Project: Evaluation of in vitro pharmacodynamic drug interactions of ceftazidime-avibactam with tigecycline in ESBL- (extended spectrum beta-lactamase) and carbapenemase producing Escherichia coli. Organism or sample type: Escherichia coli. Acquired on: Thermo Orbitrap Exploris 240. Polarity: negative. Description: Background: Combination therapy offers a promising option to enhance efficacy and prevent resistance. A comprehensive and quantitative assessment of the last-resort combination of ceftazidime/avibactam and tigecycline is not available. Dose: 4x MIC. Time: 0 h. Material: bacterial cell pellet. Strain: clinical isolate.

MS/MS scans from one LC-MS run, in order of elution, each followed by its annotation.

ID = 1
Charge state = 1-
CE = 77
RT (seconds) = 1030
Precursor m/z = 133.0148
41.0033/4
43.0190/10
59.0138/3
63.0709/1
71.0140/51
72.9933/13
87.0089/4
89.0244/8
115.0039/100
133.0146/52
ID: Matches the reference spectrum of Malic acid. Formula C4H6O5, ion [M-H]-, structure O=C(O)CC(O)C(=O)O.
Peaks: 41.0033: C2HO- loss of C2H4O4; 43.0190: C2H3O- loss of C2H2O4; 59.0138: C2H3O2- acetate or sugar cross-ring ion; 71.0140: C3H3O2- loss of CH2O3; 72.9933: C2HO3- loss of C2H4O2; 87.0089: C3H3O3- loss of CH2O2; 89.0244: C3H5O3- loss of CO2; 115.0039: C4H3O4- loss of H2O; 133.0146: C4H5O5- (precursor)

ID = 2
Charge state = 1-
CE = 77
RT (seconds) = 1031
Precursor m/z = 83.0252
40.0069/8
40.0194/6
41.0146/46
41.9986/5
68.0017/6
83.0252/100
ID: Likely formula C3H4N2O ([M-H]-, ion C3H3N2O-).
Peaks: 40.0194: C2H2N- loss of HNCO; 41.9986: CNO- loss of C2H3N; 68.0017: C2N2O-•; 83.0252: C3H3N2O- (precursor)
Candidates for C3H4N2O [M-H]-, with the chance of each: N-cyanoacetamide, CC(=O)NC#N 0.43; none of these 0.57

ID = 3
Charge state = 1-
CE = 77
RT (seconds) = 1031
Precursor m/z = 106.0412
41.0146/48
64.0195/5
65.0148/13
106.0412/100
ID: Likely formula C5H5N3 ([M-H]-, ion C5H4N3-).
Peaks: 64.0195: C4H2N- loss of CH2N2; 65.0148: C3HN2- loss of C2H3N; 106.0412: C5H4N3- (precursor)
Candidates for C5H5N3 [M-H]-, with the chance of each: 5-ethynyl-1H-imidazol-2-amine, C#Cc1cnc(N)[nH]1 0.10; CC(CC#N)=NC#N (in silico) 0.04; none of these 0.86

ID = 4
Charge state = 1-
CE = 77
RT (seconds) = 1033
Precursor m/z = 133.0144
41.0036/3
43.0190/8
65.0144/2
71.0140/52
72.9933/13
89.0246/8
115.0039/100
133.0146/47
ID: Putatively Malic acid (C4H6O5, [M-H]-): O=C(O)CC(O)C(=O)O.
Peaks: 41.0036: C2HO- loss of C2H4O4; 43.0190: C2H3O- loss of C2H2O4; 71.0140: C3H3O2- loss of CH2O3; 72.9933: C2HO3- loss of C2H4O2; 89.0246: C3H5O3- loss of CO2; 115.0039: C4H3O4- loss of H2O; 133.0146: C4H5O5- (precursor)

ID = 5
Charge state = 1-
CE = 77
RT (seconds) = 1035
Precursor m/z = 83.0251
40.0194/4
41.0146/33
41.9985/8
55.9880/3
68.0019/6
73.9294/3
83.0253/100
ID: Likely formula C3H4N2O ([M-H]-, ion C3H3N2O-).
Peaks: 40.0194: C2H2N- loss of HNCO; 41.9985: CNO- loss of C2H3N; 68.0019: C2N2O-•; 83.0253: C3H3N2O- (precursor)
Candidates for C3H4N2O [M-H]-, with the chance of each: N-cyanoacetamide, CC(=O)NC#N 0.31; none of these 0.69

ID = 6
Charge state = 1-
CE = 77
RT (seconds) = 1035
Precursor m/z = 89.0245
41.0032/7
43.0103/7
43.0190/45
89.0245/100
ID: The ion is C3H5O3-.
Peaks: 41.0032: C2HO- loss of CH4O2; 43.0190: C2H3O- loss of CH2O2; 89.0245: C3H5O3- (precursor)

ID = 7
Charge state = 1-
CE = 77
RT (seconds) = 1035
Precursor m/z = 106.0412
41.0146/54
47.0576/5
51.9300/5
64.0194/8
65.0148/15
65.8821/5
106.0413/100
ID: Likely formula C5H5N3 ([M-H]-, ion C5H4N3-).
Peaks: 64.0194: C4H2N- loss of CH2N2; 65.0148: C3HN2- loss of C2H3N; 106.0413: C5H4N3- (precursor)
Candidates for C5H5N3 [M-H]-, with the chance of each: 5-ethynyl-1H-imidazol-2-amine, C#Cc1cnc(N)[nH]1 0.10; CC(CC#N)=NC#N (in silico) 0.04; none of these 0.86

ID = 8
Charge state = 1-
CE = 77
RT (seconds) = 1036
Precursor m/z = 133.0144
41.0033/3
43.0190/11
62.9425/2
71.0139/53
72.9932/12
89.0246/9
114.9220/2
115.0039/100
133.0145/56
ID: [M-H]- of Malic acid (C4H6O5); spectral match. O=C(O)CC(O)C(=O)O. Belongs to Organic acids and derivatives / Hydroxy acids and derivatives.
Peaks: 41.0033: C2HO- loss of C2H4O4; 43.0190: C2H3O- loss of C2H2O4; 71.0139: C3H3O2- loss of CH2O3; 72.9932: C2HO3- loss of C2H4O2; 89.0246: C3H5O3- loss of CO2; 115.0039: C4H3O4- loss of H2O; 133.0145: C4H5O5- (precursor)
